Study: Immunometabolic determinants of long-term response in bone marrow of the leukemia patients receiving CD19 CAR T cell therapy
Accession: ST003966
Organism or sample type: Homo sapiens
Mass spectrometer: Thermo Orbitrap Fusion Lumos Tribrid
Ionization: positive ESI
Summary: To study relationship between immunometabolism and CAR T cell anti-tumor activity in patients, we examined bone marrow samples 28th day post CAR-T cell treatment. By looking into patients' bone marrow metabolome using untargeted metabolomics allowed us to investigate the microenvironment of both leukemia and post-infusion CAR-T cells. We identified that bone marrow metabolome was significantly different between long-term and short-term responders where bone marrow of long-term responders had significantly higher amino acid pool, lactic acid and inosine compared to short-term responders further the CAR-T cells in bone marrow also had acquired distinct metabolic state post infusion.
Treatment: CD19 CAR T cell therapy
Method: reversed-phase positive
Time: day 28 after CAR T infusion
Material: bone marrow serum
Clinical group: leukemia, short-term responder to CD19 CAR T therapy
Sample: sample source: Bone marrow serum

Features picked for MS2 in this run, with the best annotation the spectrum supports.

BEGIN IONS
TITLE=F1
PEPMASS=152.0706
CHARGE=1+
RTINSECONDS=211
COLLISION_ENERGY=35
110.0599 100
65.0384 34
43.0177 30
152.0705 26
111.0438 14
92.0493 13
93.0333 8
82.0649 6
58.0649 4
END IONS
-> Putatively Acetaminophen (C8H9NO2, [M+H]+): CC(=O)Nc1ccc(O)cc1 Ambiguous: 3-Acetamidophenol (CC(=O)Nc1cccc(O)c1) fits too.

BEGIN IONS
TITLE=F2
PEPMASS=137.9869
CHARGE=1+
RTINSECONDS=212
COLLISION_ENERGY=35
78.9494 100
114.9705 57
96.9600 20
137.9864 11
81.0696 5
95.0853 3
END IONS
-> Unassigned.

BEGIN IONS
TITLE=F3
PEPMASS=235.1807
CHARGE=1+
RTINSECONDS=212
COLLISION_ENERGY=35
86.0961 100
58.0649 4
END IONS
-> Ion C14H23N2O+, likely [M+H]+ of C14H22N2O; structure open.

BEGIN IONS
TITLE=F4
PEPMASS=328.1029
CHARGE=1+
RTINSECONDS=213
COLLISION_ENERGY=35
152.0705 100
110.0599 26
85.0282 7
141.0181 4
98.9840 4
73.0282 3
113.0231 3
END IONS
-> Main product ions: 152.0705 C8H10NO2+, 141.0181 C6H5O4+, 110.0599 C6H8NO+, 85.0282 C4H5O2+. Neutral formula C14H17NO8 ([M+H]+); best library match Acetaminophen glucuronide, SMILES C(=O)(O)C1OC(Oc2ccc(NC(C)=O)cc2)C(O)C(O)C1O. Stereochemistry is not determined.

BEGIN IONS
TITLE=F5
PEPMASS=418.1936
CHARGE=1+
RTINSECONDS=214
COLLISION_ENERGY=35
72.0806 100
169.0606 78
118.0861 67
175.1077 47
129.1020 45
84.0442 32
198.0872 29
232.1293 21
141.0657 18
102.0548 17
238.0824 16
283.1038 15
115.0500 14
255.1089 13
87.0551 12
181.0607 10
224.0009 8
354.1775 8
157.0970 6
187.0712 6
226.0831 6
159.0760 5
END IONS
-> Ion C16H28N5O8+, likely [M+H]+ of C16H27N5O8; structure open.
Candidates for C16H27N5O8 [M+H]+, with the chance of each: CC(C)C(NC(=O)CNC(=O)CNC(=O)CNC(=O)C(N)CCC(=O)O)C(=O)O (in silico) 0.21; none of these 0.79

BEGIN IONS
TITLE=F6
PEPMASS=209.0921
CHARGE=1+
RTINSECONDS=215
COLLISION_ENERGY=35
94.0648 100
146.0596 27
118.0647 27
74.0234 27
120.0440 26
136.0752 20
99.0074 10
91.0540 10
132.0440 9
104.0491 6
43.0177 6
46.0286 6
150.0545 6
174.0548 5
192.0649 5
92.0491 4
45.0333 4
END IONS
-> Fragment formulas: 146.0596 C9H8NO+, 94.0648 C6H8N+. [M+H]+, C10H12N2O3, Nc1ccccc1C(=O)CC(N)C(=O)O, Kynurenine [level 2]

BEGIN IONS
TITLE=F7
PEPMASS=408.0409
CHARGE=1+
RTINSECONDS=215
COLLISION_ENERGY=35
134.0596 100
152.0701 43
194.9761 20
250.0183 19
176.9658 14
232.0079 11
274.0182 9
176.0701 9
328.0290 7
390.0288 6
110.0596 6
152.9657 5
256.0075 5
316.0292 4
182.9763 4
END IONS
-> Fragments: 152.0701 C8H10NO2+, 134.0596 C8H8NO+. Formula only (level 4): ion C13H14NO14+; adduct uncertain.

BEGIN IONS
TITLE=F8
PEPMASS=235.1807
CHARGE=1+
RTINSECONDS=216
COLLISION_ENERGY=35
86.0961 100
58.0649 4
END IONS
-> Ion C14H23N2O+, likely [M+H]+ of C14H22N2O; structure open.

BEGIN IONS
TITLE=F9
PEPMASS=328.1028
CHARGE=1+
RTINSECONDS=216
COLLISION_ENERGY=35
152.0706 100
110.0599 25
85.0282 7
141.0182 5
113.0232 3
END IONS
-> Fragment formulas: 152.0706 C8H10NO2+, 110.0599 C6H8NO+. Level 2: Acetaminophen glucuronide | C14H17NO8 | [M+H]+ | CC(=O)Nc1ccc(OC2OC(C(=O)O)C(O)C(O)C2O)cc1 No standard was run, so an isomer is possible.

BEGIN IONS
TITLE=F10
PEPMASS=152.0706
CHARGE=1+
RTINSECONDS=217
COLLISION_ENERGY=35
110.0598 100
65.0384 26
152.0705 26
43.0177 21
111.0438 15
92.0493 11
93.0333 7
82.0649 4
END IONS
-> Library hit: Acetaminophen; C8H9NO2; [M+H]+; N(C(C)=O)c1ccc(O)cc1. The isomer 3-Acetamidophenol (CC(=O)Nc1cccc(O)c1) fits about as well. May be an in-source fragment of F7.

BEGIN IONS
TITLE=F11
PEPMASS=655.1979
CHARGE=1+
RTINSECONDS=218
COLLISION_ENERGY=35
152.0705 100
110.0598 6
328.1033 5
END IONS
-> Ion formula C28H35N2O16+; adduct and structure open.
Candidates for C14H17NO8 [2M+H]+, with the chance of each: Acetaminophen glucuronide, CC(=O)Nc1ccc(OC2OC(C(=O)O)C(O)C(O)C2O)cc1 0.30; none of these 0.70

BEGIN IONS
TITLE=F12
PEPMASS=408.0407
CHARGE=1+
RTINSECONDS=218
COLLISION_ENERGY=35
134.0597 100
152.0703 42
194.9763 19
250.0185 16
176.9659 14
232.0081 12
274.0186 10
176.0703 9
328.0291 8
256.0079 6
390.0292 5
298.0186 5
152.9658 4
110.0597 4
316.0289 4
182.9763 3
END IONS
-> Formula only (level 4): ion C13H14NO14+; adduct uncertain.

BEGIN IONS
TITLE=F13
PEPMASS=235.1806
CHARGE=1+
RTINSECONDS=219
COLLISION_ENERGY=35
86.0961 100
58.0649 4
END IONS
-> Ion C14H23N2O+, likely [M+H]+ of C14H22N2O; structure open.

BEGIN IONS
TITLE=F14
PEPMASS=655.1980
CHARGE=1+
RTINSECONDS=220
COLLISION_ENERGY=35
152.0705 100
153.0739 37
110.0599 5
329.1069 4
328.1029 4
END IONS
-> Ion formula C28H35N2O16+; adduct and structure open. Likely class: Organooxygen compounds.
Candidates for C14H17NO8 [2M+H]+, with the chance of each: Acetaminophen glucuronide, CC(=O)Nc1ccc(OC2OC(C(=O)O)C(O)C(O)C2O)cc1 0.30; none of these 0.70

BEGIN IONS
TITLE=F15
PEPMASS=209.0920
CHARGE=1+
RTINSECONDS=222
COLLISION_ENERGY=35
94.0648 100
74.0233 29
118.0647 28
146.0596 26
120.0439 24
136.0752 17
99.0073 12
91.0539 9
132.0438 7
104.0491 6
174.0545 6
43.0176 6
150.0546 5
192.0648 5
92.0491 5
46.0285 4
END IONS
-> Level 2: Kynurenine | C10H12N2O3 | [M+H]+ | Nc1ccccc1C(=O)CC(N)C(=O)O

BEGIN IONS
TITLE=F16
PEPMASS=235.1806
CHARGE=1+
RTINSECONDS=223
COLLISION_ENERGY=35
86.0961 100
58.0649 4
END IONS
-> Ion C14H23N2O+, likely [M+H]+ of C14H22N2O; structure open.

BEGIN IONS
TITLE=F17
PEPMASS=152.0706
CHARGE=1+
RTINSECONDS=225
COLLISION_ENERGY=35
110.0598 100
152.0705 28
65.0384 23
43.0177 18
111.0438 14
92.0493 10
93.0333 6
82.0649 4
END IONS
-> Fragment formulas: 111.0438 C6H7O2+, 110.0598 C6H8NO+, 93.0333 C6H5O+, 92.0493 C6H6N+, 65.0384 C5H5+, 43.0177 C2H3O+. Neutral formula C8H9NO2 ([M+H]+); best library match Acetaminophen, SMILES O=C(C)Nc1ccc(O)cc1. Alternative with the same formula: 3-Acetamidophenol (CC(=O)Nc1cccc(O)c1).

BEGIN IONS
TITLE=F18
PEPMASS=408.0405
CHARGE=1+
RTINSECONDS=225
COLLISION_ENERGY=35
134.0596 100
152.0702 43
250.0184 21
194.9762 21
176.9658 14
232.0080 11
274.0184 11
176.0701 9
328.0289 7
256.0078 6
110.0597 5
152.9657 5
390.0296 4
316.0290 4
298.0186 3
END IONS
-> Level 4: C13H14NO14+.

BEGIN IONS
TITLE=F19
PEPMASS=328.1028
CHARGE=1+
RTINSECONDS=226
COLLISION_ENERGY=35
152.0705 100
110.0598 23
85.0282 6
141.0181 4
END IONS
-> Neutral losses: C6H8O6 (an anhydro-hexuronic acid) to 152.0705. Acetaminophen glucuronide, C14H17NO8, [M+H]+, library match (level 2). SMILES CC(=O)Nc1ccc(OC2OC(C(=O)O)C(O)C(O)C2O)cc1 No standard was run, so an isomer is possible.

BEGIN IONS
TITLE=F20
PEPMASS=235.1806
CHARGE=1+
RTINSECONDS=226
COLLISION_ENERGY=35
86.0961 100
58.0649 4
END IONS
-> Ion C14H23N2O+, likely [M+H]+ of C14H22N2O; structure open.
